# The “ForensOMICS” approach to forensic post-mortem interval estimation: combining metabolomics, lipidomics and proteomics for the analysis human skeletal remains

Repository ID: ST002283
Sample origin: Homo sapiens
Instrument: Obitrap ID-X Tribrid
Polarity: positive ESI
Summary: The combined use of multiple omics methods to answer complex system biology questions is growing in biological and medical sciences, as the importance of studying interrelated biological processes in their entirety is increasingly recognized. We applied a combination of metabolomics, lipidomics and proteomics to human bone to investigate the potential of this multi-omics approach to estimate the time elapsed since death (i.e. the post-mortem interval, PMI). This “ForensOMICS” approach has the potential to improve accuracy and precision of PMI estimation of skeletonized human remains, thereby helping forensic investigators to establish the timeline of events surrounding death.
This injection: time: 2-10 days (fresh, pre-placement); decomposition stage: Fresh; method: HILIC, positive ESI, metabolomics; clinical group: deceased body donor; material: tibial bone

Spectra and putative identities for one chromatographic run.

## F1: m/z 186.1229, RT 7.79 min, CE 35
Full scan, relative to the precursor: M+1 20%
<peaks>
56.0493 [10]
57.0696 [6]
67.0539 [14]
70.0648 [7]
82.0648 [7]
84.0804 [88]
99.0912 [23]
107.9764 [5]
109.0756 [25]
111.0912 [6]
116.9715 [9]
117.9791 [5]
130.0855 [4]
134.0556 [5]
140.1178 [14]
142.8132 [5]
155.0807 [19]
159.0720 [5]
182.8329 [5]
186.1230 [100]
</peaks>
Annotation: Ion formula C8H16N3O2+; adduct and structure open.
Peak formulas, by exact mass: 56.0493 C3H6N+; 57.0696 C4H9+; 67.0539 C5H7+; 70.0648 C4H8N+; 82.0648 C5H8N+; 84.0804 C5H10N+; 99.0912 C5H11N2+ (C3H5NO2 lost); 109.0756 C6H9N2+ (C2H7NO2 lost); 111.0912 C6H11N2+ (C2H5NO2 lost); 130.0855 C6H12NO2+ (C2H4N2 lost); 140.1178 C7H14N3+ (CH2O2 lost); 155.0807 C7H11N2O2+ (CH5N lost); 186.1230 precursor

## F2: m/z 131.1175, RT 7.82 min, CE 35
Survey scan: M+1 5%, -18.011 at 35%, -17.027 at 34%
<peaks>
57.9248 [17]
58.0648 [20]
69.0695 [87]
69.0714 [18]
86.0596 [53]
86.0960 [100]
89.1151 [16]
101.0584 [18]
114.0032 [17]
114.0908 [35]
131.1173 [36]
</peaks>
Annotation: Likely formula C6H14N2O ([M+H]+, ion C6H15N2O+). Class: Carboxylic acids and derivatives.
Peak formulas, by exact mass: 58.0648 C3H8N+ (C3H7NO lost); 69.0695 C5H9+ (CH6N2O lost); 86.0596 C4H8NO+ (C2H7N lost); 86.0960 C5H12N+ (CH3NO lost); 114.0908 C6H12NO+ (NH3 lost); 131.1173 precursor
Ranked candidates for C6H14N2O [M+H]+: N-(5-aminopentyl)formamide, NCCCCCNC=O 34%; not listed 66%

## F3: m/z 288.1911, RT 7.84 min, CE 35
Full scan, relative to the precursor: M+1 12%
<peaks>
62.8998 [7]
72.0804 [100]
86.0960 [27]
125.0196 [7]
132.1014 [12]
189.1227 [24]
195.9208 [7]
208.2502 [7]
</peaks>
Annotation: Likely formula C13H25N3O4 ([M+H]+, ion C13H26N3O4+).
Peak formulas, by exact mass: 72.0804 C4H10N+; 86.0960 C5H12N+; 132.1014 C6H14NO2+; 189.1227 C8H17N2O3+ (C5H9NO lost)
Ranked candidates for C13H25N3O4 [M+H]+: Val-Gly-Ile, CCC(C)C(NC(=O)CNC(=O)C(N)C(C)C)C(=O)O 36%; Val-Gly-Leu, CC(C)CC(NC(=O)CNC(=O)C(N)C(C)C)C(=O)O 9%; not listed 55%

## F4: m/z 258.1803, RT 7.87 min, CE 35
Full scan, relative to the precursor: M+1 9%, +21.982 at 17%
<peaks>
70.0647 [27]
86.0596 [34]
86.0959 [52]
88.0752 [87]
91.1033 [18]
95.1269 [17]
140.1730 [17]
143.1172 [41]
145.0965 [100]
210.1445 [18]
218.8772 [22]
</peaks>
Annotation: Likely formula C12H23N3O3 ([M+H]+, ion C12H24N3O3+).
Peak formulas, by exact mass: 70.0647 C4H8N+; 86.0596 C4H8NO+; 86.0959 C5H12N+; 88.0752 C4H10NO+; 143.1172 C7H15N2O+; 145.0965 C6H13N2O2+
Ranked candidates for C12H23N3O3 [M+H]+: CC(C)CC(N)C(=O)NCC(=O)N1CCOCC1 (in silico) 14%; 2-amino-3-methyl-N-(2-morpholin-4-yl-2-oxoethyl)pentanamide, CCC(C)C(N)C(=O)NCC(=O)N1CCOCC1 4%; not listed 82%

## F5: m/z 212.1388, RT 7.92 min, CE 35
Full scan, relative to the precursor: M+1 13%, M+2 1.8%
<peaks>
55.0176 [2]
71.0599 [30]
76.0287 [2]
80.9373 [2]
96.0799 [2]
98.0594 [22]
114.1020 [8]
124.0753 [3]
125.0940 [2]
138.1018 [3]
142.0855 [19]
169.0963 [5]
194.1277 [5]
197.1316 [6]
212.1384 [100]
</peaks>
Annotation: Ion formula C10H18N3O2+; adduct and structure open.
Peak formulas, by exact mass: 55.0176 C3H3O+; 71.0599 C3H7N2+; 96.0799 C6H10N+; 98.0594 C5H8NO+; 114.1020 C5H12N3+ (C5H6O2 lost); 124.0753 C7H10NO+ (C3H8N2O lost); 138.1018 C7H12N3+ (C3H6O2 lost); 142.0855 C7H12NO2+ (C3H6N2 lost); 169.0963 C8H13N2O2+ (C2H5N lost); 194.1277 C10H16N3O+ (H2O lost); 212.1384 precursor

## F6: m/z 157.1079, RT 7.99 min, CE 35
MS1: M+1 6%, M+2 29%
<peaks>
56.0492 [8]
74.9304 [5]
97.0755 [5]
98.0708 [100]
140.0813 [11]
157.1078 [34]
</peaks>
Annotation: Ion formula C6H13N4O+; adduct and structure open.
Peak formulas, by exact mass: 56.0492 C3H6N+; 97.0755 C5H9N2+ (CH4N2O lost); 98.0708 C4H8N3+ (C2H5NO lost); 140.0813 C6H10N3O+ (NH3 lost); 157.1078 precursor
Ranked candidates for C6H12N4O [M+H]+: 3-(4,5-dihydro-1H-imidazol-2-ylamino)propanamide, NC(=O)CCNC1=NCCN1 15%; NC(=O)CC1CCN=C(N)N1 (in silico) 4%; NC(=O)CCN1CCN=C1N (in silico) 4%; not listed 77%

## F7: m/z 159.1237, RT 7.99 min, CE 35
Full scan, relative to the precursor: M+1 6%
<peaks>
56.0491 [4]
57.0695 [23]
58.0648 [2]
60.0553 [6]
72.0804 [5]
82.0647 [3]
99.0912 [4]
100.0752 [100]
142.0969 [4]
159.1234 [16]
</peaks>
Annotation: Likely formula C6H14N4O ([M+H]+, ion C6H15N4O+).
Peak formulas, by exact mass: 57.0695 C4H9+; 72.0804 C4H10N+ (C2H5N3O lost); 99.0912 C5H11N2+ (CH4N2O lost); 100.0752 C5H10NO+ (CH5N3 lost); 159.1234 precursor

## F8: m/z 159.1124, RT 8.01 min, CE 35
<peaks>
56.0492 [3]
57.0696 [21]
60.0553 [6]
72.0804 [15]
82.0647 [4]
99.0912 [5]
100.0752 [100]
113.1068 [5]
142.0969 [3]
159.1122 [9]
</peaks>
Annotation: Likely formula C7H14N2O2 ([M+H]+, ion C7H15N2O2+).
Peak formulas, by exact mass: 57.0696 C4H9+; 72.0804 C4H10N+ (C3H5NO2 lost); 99.0912 C5H11N2+ (C2H4O2 lost); 100.0752 C5H10NO+ (C2H5NO lost); 113.1068 C6H13N2+ (CH2O2 lost); 159.1122 precursor

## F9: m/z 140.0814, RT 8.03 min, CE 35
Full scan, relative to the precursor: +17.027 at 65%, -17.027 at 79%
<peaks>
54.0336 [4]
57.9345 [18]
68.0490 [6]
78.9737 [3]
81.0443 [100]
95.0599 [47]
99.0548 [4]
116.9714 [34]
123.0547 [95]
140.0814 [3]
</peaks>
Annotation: Ion formula C6H10N3O+; adduct and structure open.
Peak formulas, by exact mass: 68.0490 C4H6N+ (C2H4N2O lost); 81.0443 C4H5N2+ (C2H5NO lost); 95.0599 C5H7N2+ (CH3NO lost); 99.0548 C4H7N2O+ (C2H3N lost); 123.0547 C6H7N2O+ (NH3 lost); 140.0814 precursor

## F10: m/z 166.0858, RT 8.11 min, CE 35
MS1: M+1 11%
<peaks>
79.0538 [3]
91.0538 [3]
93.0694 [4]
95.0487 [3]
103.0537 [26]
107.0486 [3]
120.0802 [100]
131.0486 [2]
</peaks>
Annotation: [M+H]+, C9H11NO2, C(=O)(O)C(N)Cc1ccccc1, Phenylalanine [level 2].
Peak formulas, by exact mass: 79.0538 C6H7+ (C3H5NO2 lost); 91.0538 C7H7+ (C2H5NO2 lost); 93.0694 C7H9+ (C2H3NO2 lost); 95.0487 C6H7O+ (C3H5NO lost); 103.0537 C8H7+ (CH5NO2 lost); 107.0486 C7H7O+ (C2H5NO lost); 120.0802 C8H10N+ (CH2O2 lost)

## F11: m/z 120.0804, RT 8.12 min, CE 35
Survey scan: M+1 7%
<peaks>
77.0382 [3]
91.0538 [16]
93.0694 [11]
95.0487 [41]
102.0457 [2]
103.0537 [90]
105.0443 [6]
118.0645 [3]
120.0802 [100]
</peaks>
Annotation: Ion formula C8H10N+; adduct and structure open. May be an in-source fragment.
Peak formulas, by exact mass: 91.0538 C7H7+ (CH3N lost); 93.0694 C7H9+ (HCN lost); 103.0537 C8H7+ (NH3 lost); 120.0802 precursor

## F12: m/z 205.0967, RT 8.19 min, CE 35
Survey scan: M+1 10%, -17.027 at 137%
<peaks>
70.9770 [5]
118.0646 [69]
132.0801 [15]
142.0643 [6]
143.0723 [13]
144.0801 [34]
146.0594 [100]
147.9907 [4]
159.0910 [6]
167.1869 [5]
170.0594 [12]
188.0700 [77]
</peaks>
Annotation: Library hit: Tryptophan; C11H12N2O2; [M+H]+; c12ccccc1[nH]cc2CC(N)C(=O)O.
Peak formulas, by exact mass: 118.0646 C8H8N+ (*c1c[nH]c2ccccc12); 132.0801 C9H10N+ (*Cc1c[nH]c2ccccc12); 142.0643 C10H8N+ (CH5NO2 lost); 143.0723 C10H9N+•; 144.0801 C10H10N+ (CH3NO2 lost); 146.0594 C9H8NO+ (C2H5NO lost); 159.0910 C10H11N2+ tryptophan immonium; 170.0594 C11H8NO+ (H2O + NH3 lost); 188.0700 C11H10NO2+ (NH3 lost)

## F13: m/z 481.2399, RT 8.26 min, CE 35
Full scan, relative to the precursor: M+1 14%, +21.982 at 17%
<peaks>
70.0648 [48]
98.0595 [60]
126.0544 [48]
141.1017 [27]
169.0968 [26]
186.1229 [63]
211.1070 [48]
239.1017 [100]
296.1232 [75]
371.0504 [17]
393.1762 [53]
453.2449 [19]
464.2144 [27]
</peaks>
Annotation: Likely formula C21H32N6O7 ([M+H]+, ion C21H33N6O7+).
Peak formulas, by exact mass: 70.0648 C4H8N+; 98.0595 C5H8NO+; 126.0544 C6H8NO2+; 141.1017 C7H13N2O+; 169.0968 C8H13N2O2+; 186.1229 C8H16N3O2+; 211.1070 C10H15N2O3+; 239.1017 C11H15N2O4+; 296.1232 C13H18N3O5+
Ranked candidates for C21H32N6O7 [M+H]+: CC(NC(=O)C1CCCN1C(=O)CNC(=O)C1CC(O)CN1C(=O)C1CCCN1C=O)C(N)=O (in silico) 22%; not listed 78%

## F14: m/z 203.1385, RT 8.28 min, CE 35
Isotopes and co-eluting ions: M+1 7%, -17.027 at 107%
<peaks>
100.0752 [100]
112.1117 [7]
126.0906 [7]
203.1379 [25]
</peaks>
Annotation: Ion formula C9H19N2O3+; adduct and structure open.
Peak formulas, by exact mass: 100.0752 C5H10NO+; 112.1117 C7H14N+ (C2H5NO3 lost); 126.0906 C7H12NO+ (C2H7NO2 lost); 203.1379 precursor

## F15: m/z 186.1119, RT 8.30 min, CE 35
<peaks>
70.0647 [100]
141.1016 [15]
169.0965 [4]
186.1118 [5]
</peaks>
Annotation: Likely formula C9H15NO3 ([M+H]+, ion C9H16NO3+).
Peak formulas, by exact mass: 70.0647 C4H8N+; 186.1118 precursor

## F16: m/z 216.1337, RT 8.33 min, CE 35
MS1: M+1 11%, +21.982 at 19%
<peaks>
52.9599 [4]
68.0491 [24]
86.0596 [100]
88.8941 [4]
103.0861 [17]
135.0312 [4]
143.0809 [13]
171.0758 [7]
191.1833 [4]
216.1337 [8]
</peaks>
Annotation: Likely formula C9H17N3O3 ([M+H]+, ion C9H18N3O3+). Class: Carboxylic acids and derivatives.
Peak formulas, by exact mass: 68.0491 C4H6N+; 86.0596 C4H8NO+; 103.0861 C4H11N2O+; 143.0809 C6H11N2O2+ (C3H7NO lost); 171.0758 C7H11N2O3+ (C2H7N lost); 216.1337 precursor
Ranked candidates for C9H17N3O3 [M+H]+: CCNC(=O)CNC(=O)C1CC(O)CN1 43%; CN(C)C(=O)CNC(=O)C1CC(O)CN1 36%; not listed 21%

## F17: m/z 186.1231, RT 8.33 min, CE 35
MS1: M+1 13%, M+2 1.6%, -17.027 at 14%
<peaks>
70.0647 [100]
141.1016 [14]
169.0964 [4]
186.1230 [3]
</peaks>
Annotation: Likely formula C8H15N3O2 ([M+H]+, ion C8H16N3O2+).
Peak formulas, by exact mass: 70.0647 C4H8N+; 141.1016 C7H13N2O+ (CH3NO lost); 169.0964 C8H13N2O2+ (NH3 lost); 186.1230 precursor
Ranked candidates for C8H15N3O2 [M+H]+: N-[(2S)-1-amino-1-oxopropan-2-yl]pyrrolidine-2-carboxamide, CC(NC(=O)C1CCCN1)C(N)=O 32%; not listed 68%

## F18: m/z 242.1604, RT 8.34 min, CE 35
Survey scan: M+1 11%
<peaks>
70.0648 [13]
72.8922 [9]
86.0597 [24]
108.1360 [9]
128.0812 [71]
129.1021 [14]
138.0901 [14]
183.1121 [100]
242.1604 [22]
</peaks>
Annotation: Likely formula C10H19N5O2 ([M+H]+, ion C10H20N5O2+).
Peak formulas, by exact mass: 70.0648 C4H8N+; 86.0597 C4H8NO+; 128.0812 C5H10N3O+; 129.1021 C6H13N2O+; 138.0901 C8H12NO+; 183.1121 C9H15N2O2+ (CH5N3 lost); 242.1604 precursor
Ranked candidates for C10H19N5O2 [M+H]+: NC(=O)C1CCCN1C(=O)CCCN=C(N)N (in silico) 15%; NC(N)=NCCCC(=O)NC(=O)C1CCCN1 (in silico) 4%; NC(N)=NCCCC(=O)NC1CCCNC1=O (in silico) 3%; not listed 78%

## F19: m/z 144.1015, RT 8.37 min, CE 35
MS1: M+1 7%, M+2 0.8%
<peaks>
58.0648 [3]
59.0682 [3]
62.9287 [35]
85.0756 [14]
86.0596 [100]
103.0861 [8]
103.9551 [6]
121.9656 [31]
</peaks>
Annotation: Ion formula C7H14NO2+; adduct and structure open.
Peak formulas, by exact mass: 86.0596 C4H8NO+ (C3H6O lost)

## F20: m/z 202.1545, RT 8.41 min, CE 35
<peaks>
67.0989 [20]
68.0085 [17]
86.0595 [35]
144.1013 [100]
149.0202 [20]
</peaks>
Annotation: Ion formula C9H20N3O2+; adduct and structure open.
Peak formulas, by exact mass: 86.0595 C4H8NO+; 144.1013 C7H14NO2+ (C2H6N2 lost)
